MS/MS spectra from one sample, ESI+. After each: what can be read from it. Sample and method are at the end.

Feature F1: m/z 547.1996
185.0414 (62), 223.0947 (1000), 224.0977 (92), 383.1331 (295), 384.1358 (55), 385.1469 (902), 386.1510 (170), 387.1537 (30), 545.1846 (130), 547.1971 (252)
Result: Ion C22H36NaO14+, likely [M+Na]+ of C22H36O14; structure open. RT = 201 s.
Fragment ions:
  185.0414 C6H10NaO5+
  223.0947 C10H16NaO4+
  385.1469 C16H26NaO9+ (C6H10O5 lost)
  547.1971 C22H36NaO14+ (precursor)

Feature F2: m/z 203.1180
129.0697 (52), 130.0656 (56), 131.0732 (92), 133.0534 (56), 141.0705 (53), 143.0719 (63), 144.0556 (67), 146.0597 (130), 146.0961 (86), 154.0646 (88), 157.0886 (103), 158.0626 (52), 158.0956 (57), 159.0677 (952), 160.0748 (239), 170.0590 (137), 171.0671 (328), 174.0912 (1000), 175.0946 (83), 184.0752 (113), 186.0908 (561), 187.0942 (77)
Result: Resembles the [M+H]+ spectrum of Tetrahydroharmine (COc1ccc2c3c([nH]c2c1)C(C)NCC3, m/z 217.1335); the precursor differs by -CH2. So [M+H]+ of C12H14N2O. Probably one CH2 fewer (demethylated form or lower homolog); the site is not known. The link is tentative. RT = 30 s.
Fragment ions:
  129.0697 C10H9+ (C2H6N2O lost)
  130.0656 C9H8N+ (C3H7NO lost)
  146.0597 C9H8NO+ (C3H7N lost)
  154.0646 C11H8N+ (CH7NO lost)
  157.0886 C11H11N+•
  159.0677 C10H9NO+•
  160.0748 C10H10NO+ (C2H5N lost)
  171.0671 C11H9NO+•
  174.0912 C11H12NO+ (CH3N lost)
  186.0908 C12H12NO+ (NH3 lost)

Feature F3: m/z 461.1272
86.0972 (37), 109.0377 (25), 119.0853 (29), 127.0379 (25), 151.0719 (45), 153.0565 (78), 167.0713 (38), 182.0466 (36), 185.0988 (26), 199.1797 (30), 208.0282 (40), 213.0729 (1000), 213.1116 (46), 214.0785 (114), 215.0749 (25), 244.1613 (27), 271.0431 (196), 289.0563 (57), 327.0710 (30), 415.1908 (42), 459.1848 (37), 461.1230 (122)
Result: Ion C17H26NaO13+, likely [M+Na]+ of C17H26O13; structure open. RT = 197 s.
Fragment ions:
  151.0719 C7H12NaO2+
  213.0729 C8H14NaO5+
  213.1116 C11H17O4+
  289.0563 C11H13O9+ (C6H13NaO4 lost)
  461.1230 C17H26NaO13+ (precursor)

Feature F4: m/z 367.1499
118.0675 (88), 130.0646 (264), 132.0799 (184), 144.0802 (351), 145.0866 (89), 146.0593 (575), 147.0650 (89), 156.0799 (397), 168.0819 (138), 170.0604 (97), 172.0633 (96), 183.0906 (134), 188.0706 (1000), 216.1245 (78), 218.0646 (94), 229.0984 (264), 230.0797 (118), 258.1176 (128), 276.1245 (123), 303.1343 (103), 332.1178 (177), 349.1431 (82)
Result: Tentative: 1-beta-D-Glucopyranosyl-L-tryptophan (C17H22N2O7, [M+H]+), NC(Cc1cn(C2OC(CO)C(O)C(O)C2O)c2ccccc12)C(=O)O, or a close isomer. RT = 48 s.
Fragment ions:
  130.0646 C9H8N+
  132.0799 C9H10N+
  144.0802 C10H10N+
  146.0593 C9H8NO+
  156.0799 C11H10N+
  170.0604 C11H8NO+ (C6H15NO6 lost)
  183.0906 C12H11N2+ (C5H12O7 lost)
  188.0706 C11H10NO2+ (C6H13NO5 lost)
  218.0646 C8H12NO6+ (C9H11NO lost)
  230.0797 C13H12NO3+ (C4H11NO4 lost)
  303.1343 C16H19N2O4+ (CH2O2 + H2O lost)

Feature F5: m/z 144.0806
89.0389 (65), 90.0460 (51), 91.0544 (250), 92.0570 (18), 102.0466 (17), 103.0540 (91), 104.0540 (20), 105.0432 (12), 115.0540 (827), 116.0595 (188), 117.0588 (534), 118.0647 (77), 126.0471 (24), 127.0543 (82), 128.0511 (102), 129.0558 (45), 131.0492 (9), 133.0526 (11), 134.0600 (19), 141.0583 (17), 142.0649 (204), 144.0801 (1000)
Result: The ion is C10H10N+. Class: Indoles and derivatives. RT = 71 s.
Fragment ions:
  89.0389 C7H5+ (C3H5N lost)
  91.0544 C7H7+ (C3H3N lost)
  103.0540 C8H7+ (C2H3N lost)
  115.0540 C9H7+ (CH3N lost)
  127.0543 C10H7+ (NH3 lost)
  144.0801 C10H10N+ (precursor)

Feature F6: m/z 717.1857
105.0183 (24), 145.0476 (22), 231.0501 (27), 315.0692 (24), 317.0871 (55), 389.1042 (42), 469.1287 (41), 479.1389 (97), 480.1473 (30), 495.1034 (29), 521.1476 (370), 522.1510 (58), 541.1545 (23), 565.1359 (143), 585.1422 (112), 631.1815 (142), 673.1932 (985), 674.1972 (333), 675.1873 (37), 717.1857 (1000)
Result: Ion C28H38NaO20+, likely [M+Na]+ of C28H38O20; structure open. RT = 198 s.
Fragment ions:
  317.0871 C13H17O9+
  389.1042 C14H22NaO11+
  469.1287 C19H26NaO12+
  479.1389 C19H27O14+
  565.1359 C20H30NaO17+ (C8H8O3 lost)
  585.1422 C23H30NaO16+ (C5H8O4 lost)
  631.1815 C25H36NaO17+ (C3H2O3 lost)
  673.1932 C27H38NaO18+ (CO2 lost)
  717.1857 C28H38NaO20+ (precursor)

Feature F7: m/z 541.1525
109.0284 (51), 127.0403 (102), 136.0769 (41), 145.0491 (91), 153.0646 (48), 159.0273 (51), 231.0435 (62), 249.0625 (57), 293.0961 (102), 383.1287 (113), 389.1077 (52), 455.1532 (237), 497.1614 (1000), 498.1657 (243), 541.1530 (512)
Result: Ion C22H30NaO14+, likely [M+Na]+ of C22H30O14; structure open. RT = 198 s.
Fragment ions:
  109.0284 C6H5O2+
  145.0491 C6H9O4+
  293.0961 C22H13O+
  383.1287 C16H24NaO9+ (C6H6O5 lost)
  389.1077 C16H21O11+ (C6H9NaO3 lost)
  497.1614 C21H30NaO12+ (CO2 lost)
  541.1530 C22H30NaO14+ (precursor)
Candidates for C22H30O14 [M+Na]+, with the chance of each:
  O=C(O)CC(=O)OCC1OC(OCC2OC(OCc3ccccc3)C(O)C(O)C2O)C(O)C(O)C1O (in silico) 0.14
  not listed 0.86

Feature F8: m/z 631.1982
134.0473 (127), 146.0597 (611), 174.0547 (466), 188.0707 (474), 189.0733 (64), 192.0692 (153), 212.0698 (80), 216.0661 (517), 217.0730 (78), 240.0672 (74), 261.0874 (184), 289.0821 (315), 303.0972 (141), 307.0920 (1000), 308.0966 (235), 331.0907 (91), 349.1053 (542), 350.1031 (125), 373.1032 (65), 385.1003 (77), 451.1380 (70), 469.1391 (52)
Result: Ion C26H35N2O16+, likely [M+H]+ of C26H34N2O16; structure open. RT = 35 s.
Fragment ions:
  134.0473 C7H6N2O+•
  146.0597 C9H8NO+
  174.0547 C10H8NO2+
  188.0707 C11H10NO2+
  212.0698 C13H10NO2+
  216.0661 C12H10NO3+
  261.0874 C13H13N2O4+
  289.0821 C14H13N2O5+
  303.0972 C15H15N2O5+
  307.0920 C14H15N2O6+
  331.0907 C16H15N2O6+
  373.1032 C18H17N2O7+
Candidates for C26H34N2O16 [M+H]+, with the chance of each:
  O=C(O)CC(NC(=O)CC1C(=O)N(C2OC(CO)C(OC3OC(CO)C(O)C(O)C3O)C(O)C2O)c2ccccc21)C(=O)O 0.10
  O=C(O)CC(NC(=O)Cc1cn(C2OC(CO)C(O)C(O)C2OC2OC(CO)C(O)C(O)C2O)c2cccc(O)c12)C(=O)O (in silico) 0.03
  not listed 0.87

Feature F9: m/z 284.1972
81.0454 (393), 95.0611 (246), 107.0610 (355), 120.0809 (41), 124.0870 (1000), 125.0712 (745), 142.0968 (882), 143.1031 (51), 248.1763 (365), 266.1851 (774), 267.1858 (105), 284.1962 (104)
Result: The ion is C14H26N3O3+. RT = 54 s.
Fragment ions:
  81.0454 C4H5N2+
  95.0611 C5H7N2+ (C9H19NO3 lost)
  107.0610 C6H7N2+ (C8H19NO3 lost)
  120.0809 C8H10N+ (C6H16N2O3 lost)
  124.0870 C6H10N3+ (C8H16O3 lost)
  125.0712 C6H9N2O+ (C8H17NO2 lost)
  142.0968 C6H12N3O+ (C8H14O2 lost)
  248.1763 C14H22N3O+ (2 H2O lost)
  266.1851 C14H24N3O2+ (H2O lost)
  284.1962 C14H26N3O3+ (precursor)

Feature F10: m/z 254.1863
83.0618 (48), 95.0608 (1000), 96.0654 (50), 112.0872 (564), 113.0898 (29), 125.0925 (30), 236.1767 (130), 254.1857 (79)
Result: Ion C13H24N3O2+, likely [M+H]+ of C13H23N3O2; structure open. Class: Fatty Acyls. RT = 72 s.
Fragment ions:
  95.0608 C5H7N2+ (C8H17NO2 lost)
  112.0872 C5H10N3+ (C8H14O2 lost)
  254.1857 C13H24N3O2+ (precursor)
Candidates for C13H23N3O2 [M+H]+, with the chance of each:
  CCCCCC(O)CC(=O)NCCc1cnc[nH]1 (in silico) 0.13
  not listed 0.87

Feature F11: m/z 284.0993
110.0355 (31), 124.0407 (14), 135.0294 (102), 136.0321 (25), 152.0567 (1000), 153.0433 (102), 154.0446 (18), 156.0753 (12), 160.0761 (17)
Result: Ion C10H14N5O5+, likely [M+H]+ of C10H13N5O5; structure open. Class: Purine nucleosides. RT = 23 s.
Fragment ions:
  152.0567 C5H6N5O+ (C5H8O4 lost)
Candidates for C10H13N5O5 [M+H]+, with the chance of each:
  Guanosine, Nc1nc2c(ncn2C2OC(CO)C(O)C2O)c(=O)[nH]1 0.43
  not listed 0.57

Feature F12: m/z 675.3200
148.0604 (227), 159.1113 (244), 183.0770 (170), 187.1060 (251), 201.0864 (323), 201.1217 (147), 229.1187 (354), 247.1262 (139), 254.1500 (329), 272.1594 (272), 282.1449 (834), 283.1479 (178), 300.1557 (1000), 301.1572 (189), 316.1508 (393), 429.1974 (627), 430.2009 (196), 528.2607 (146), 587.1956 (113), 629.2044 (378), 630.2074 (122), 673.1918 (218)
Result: Ion C28H47N6O13+, likely [M+H]+ of C28H46N6O13; structure open. Class: Carboxylic acids and derivatives. RT = 201 s.
Fragment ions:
  148.0604 C5H10NO4+
  183.0770 C8H11N2O3+
  201.0864 C8H13N2O4+
  254.1500 C12H20N3O3+
  272.1594 C12H22N3O4+
  282.1449 C13H20N3O4+
  300.1557 C13H22N3O5+
Candidates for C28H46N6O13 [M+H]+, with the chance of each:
  CC(=O)NC(C)C(=O)NC(CO)C(=O)NC(C(=O)NC(CCC(=O)O)C(=O)NC(C(=O)NC(CCC(=O)O)C(=O)O)C(C)C)C(C)C (in silico) 0.15
  not listed 0.85

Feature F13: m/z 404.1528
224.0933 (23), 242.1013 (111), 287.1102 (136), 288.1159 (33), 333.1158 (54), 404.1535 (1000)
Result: Ion C15H27NNaO10+, likely [M+Na]+ of C15H27NO10; structure open. RT = 40 s.
Fragment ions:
  242.1013 C11H16NO5+ (C4H11NaO5 lost)
  287.1102 C11H20NaO7+ (C4H7NO3 lost)
  404.1535 C15H27NNaO10+ (precursor)
Candidates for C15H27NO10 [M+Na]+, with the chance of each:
  CC(C)(COC1OC(CO)C(O)C(O)C1O)C(O)C(=O)NCCC(=O)O 0.19
  not listed 0.81

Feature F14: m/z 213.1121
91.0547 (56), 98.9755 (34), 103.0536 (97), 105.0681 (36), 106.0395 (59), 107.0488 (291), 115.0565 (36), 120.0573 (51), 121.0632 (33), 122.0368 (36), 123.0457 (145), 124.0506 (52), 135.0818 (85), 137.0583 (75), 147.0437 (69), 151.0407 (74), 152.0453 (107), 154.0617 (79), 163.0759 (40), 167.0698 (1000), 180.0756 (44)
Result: Ion C11H17O4+, likely [M+H]+ of C11H16O4; structure open. Class: Phenols. RT = 190 s.
Fragment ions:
  91.0547 C7H7+ (C4H10O4 lost)
  103.0536 C8H7+ (C3H10O4 lost)
  107.0488 C7H7O+ (C4H10O3 lost)
  147.0437 C9H7O2+ (C2H10O2 lost)
  167.0698 C9H11O3+ (C2H6O lost)

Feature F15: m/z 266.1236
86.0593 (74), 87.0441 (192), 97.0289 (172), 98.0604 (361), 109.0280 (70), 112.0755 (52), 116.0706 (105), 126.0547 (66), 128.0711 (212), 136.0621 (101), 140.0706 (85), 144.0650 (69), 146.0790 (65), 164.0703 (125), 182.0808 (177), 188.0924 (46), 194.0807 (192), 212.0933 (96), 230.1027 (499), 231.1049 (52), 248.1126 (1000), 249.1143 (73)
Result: Level 3: related to the [M+H]+ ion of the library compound, O=CC(NCC(O)C(O)CO)C(O)C(O)C(O)CO, with -H2O (-18.0106 Da). That gives C10H20NO7+. The formula is firmer than the structure. RT = 15 s.
Fragment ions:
  86.0593 C4H8NO+ (C6H12O6 lost)
  87.0441 C4H7O2+ (C6H13NO5 lost)
  97.0289 C5H5O2+ (C5H15NO5 lost)
  98.0604 C5H8NO+ (C5H12O6 lost)
  109.0280 C6H5O2+ (C4H15NO5 lost)
  116.0706 C5H10NO2+ (C5H10O5 lost)
  126.0547 C6H8NO2+ (C4H12O5 lost)
  128.0711 C6H10NO2+ (C4H10O5 lost)
  140.0706 C7H10NO2+ (C3H10O5 lost)
  144.0650 C6H10NO3+ (C4H10O4 lost)
  164.0703 C9H10NO2+ (CH10O5 lost)
  182.0808 C9H12NO3+ (CH8O4 lost)
  188.0924 C8H14NO4+ (C2H6O3 lost)
  194.0807 C10H12NO3+ (H8O4 lost)
  230.1027 C10H16NO5+ (2 H2O lost)
  248.1126 C10H18NO6+ (H2O lost)

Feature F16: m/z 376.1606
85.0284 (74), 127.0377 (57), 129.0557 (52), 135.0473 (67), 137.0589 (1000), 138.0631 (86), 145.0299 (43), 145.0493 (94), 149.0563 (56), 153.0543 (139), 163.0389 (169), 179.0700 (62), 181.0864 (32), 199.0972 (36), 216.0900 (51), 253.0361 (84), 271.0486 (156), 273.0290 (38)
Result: Ion C16H26NO9+, likely [M+NH4]+ of C16H22O9; structure open. RT = 140 s.
Fragment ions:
  85.0284 C4H5O2+
  137.0589 C8H9O2+
  145.0493 C6H9O4+
  153.0543 C8H9O3+
  163.0389 C9H7O3+
  179.0700 C10H11O3+ (C6H15NO6 lost)

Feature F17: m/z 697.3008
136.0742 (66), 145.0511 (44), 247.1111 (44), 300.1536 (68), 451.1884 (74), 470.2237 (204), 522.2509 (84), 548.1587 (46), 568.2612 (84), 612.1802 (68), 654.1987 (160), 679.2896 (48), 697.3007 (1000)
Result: Ion C28H46N6NaO13+, likely [M+Na]+ of C28H46N6O13; structure open. Class: Carboxylic acids and derivatives. Another ion of the same compound would help confirm this. RT = 201 s.
Fragment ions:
  136.0742 C6H8N4+•
  145.0511 C7H5N4+
  568.2612 C25H38N5O10+ (C3H8NNaO3 lost)
  679.2896 C28H44N6NaO12+ (H2O lost)
  697.3007 C28H46N6NaO13+ (precursor)

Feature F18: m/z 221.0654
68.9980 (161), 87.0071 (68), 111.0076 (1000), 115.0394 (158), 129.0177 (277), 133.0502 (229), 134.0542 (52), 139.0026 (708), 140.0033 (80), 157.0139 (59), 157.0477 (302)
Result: Ion C8H13O7+, likely [M+H]+ of C8H12O7; structure open. Class: Carboxylic acids and derivatives. RT = 46 s.
Fragment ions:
  87.0071 C3H3O3+ (C5H10O4 lost)
  111.0076 C5H3O3+ (C3H10O4 lost)
  115.0394 C5H7O3+ (C3H6O4 lost)
  129.0177 C5H5O4+ (C3H8O3 lost)
  133.0502 C5H9O4+ (C3H4O3 lost)
Candidates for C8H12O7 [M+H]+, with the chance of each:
  2-(2-ethoxy-2-oxoethyl)-2-hydroxybutanedioic acid, CCOC(=O)CC(O)(CC(=O)O)C(=O)O 0.40
  Citronensauredimethylester, COC(=O)CC(O)(CC(=O)OC)C(=O)O 0.04
  3-ethoxycarbonyl-3-hydroxypentanedioic acid, CCOC(=O)C(O)(CC(=O)O)CC(=O)O 0.03
  not listed 0.53

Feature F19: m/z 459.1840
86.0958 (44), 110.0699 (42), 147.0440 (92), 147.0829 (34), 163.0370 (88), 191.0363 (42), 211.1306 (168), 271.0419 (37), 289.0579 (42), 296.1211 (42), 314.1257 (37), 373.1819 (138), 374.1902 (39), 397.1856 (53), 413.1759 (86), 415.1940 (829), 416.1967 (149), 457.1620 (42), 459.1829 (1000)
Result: Ion C19H32NaO11+, likely [M+Na]+ of C19H32O11; structure open. RT = 209 s.
Fragment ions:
  147.0440 C9H7O2+
  163.0370 C7H8NaO3+
  211.1306 C10H20NaO3+
  271.0419 C9H12NaO8+ (C10H20O3 lost)
  373.1819 C16H30NaO8+ (C3H2O3 lost)
  413.1759 C18H30NaO9+ (CH2O2 lost)
  415.1940 C18H32NaO9+ (CO2 lost)
  459.1829 C19H32NaO11+ (precursor)

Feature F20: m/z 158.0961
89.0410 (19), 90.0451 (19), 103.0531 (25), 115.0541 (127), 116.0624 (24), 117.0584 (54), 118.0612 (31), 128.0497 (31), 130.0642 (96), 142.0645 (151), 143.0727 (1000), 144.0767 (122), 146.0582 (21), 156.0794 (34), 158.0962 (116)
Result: The ion is C11H12N+. Possibly formed in the source. RT = 177 s.
Fragment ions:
  115.0541 C9H7+ (C2H5N lost)
  130.0642 C9H8N+ (C2H4 lost)
  142.0645 C10H8N+ (CH4 lost)
  143.0727 C10H9N+•
  158.0962 C11H12N+ (precursor)

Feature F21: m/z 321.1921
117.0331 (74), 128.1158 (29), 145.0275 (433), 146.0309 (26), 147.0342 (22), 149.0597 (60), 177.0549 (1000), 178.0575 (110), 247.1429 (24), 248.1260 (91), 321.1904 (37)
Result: Ion C16H25N4O3+, likely [M+H]+ of C16H24N4O3; structure open. Class: Cinnamic acids and derivatives. RT = 199 s.
Fragment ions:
  117.0331 C8H5O+
  145.0275 C9H5O2+ (C7H20N4O lost)
  149.0597 C9H9O2+ (C7H16N4O lost)
  177.0549 C10H9O3+ (C6H16N4 lost)
  321.1904 C16H25N4O3+ (precursor)
Candidates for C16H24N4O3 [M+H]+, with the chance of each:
  CN=C(N)NCCCCNC(=O)C=Cc1ccc(O)c(OC)c1 (in silico) 0.20
  not listed 0.80

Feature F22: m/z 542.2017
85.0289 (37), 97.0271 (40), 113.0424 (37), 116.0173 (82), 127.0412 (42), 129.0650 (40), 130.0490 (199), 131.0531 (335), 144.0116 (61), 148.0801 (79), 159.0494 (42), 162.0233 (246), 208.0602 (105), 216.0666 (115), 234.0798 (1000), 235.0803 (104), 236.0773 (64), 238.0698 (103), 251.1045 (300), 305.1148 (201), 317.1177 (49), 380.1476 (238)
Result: Ion C20H36N3O12S+, likely [M+H]+ of C20H35N3O12S; structure open. Class: Carboxylic acids and derivatives. RT = 34 s.
Fragment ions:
  129.0650 C5H9N2O2+
  130.0490 C5H8NO3+
  131.0531 C6H11OS+
  144.0116 C5H6NO2S+
  208.0602 C10H10NO4+
  234.0798 C9H16NO4S+
  238.0698 C11H12NO5+
  305.1148 C12H21N2O5S+
  317.1177 C9H21N2O10+
  380.1476 C14H26N3O7S+ (C6H10O5 lost)

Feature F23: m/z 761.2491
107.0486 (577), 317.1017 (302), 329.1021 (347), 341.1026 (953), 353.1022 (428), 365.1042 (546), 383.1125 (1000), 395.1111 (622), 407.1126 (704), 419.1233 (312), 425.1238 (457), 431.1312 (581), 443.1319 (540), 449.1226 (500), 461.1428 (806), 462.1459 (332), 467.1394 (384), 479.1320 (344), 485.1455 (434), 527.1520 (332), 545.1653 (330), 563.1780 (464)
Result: Ion C33H45O20+, likely [M+H]+ of C33H44O20; structure open. RT = 206 s.
Fragment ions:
  107.0486 C7H7O+
  317.1017 C17H17O6+
  329.1021 C18H17O6+
  341.1026 C19H17O6+
  353.1022 C20H17O6+
  383.1125 C21H19O7+
  395.1111 C22H19O7+
  407.1126 C23H19O7+
  431.1312 C22H23O9+
  443.1319 C23H23O9+
  461.1428 C23H25O10+
  467.1394 C18H27O14+
  563.1780 C20H35O18+ (C13H10O2 lost)

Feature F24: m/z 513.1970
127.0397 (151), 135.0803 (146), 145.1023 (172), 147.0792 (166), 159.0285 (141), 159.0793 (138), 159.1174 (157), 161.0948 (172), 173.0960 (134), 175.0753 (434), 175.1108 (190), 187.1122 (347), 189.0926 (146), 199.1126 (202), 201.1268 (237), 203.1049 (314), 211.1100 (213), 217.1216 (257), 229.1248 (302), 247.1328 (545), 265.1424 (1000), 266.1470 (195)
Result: The ion is C24H33O12+. RT = 199 s.
Fragment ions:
  127.0397 C6H7O3+
  135.0803 C9H11O+
  147.0792 C10H11O+
  159.0285 C6H7O5+
  159.0793 C11H11O+
  159.1174 C12H15+
  173.0960 C12H13O+
  175.0753 C11H11O2+
  175.1108 C12H15O+
  187.1122 C13H15O+
  201.1268 C14H17O+
  217.1216 C14H17O2+
  247.1328 C15H19O3+
  265.1424 C15H21O4+

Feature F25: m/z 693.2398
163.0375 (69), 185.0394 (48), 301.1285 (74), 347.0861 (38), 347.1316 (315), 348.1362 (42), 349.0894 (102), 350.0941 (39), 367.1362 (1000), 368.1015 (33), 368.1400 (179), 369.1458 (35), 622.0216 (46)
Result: Ion C31H42NaO16+, likely [M+Na]+ of C31H42O16; structure open. RT = 124 s.
Fragment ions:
  301.1285 C14H21O7+
  349.0894 C15H18NaO8+
  367.1362 C16H24NaO8+

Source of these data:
Source given for the study: food metagenome
Mass spectrometer: maXis
Material: tomato
Method: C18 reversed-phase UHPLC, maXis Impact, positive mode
Time: Day 0
Extract: ethanol
Project: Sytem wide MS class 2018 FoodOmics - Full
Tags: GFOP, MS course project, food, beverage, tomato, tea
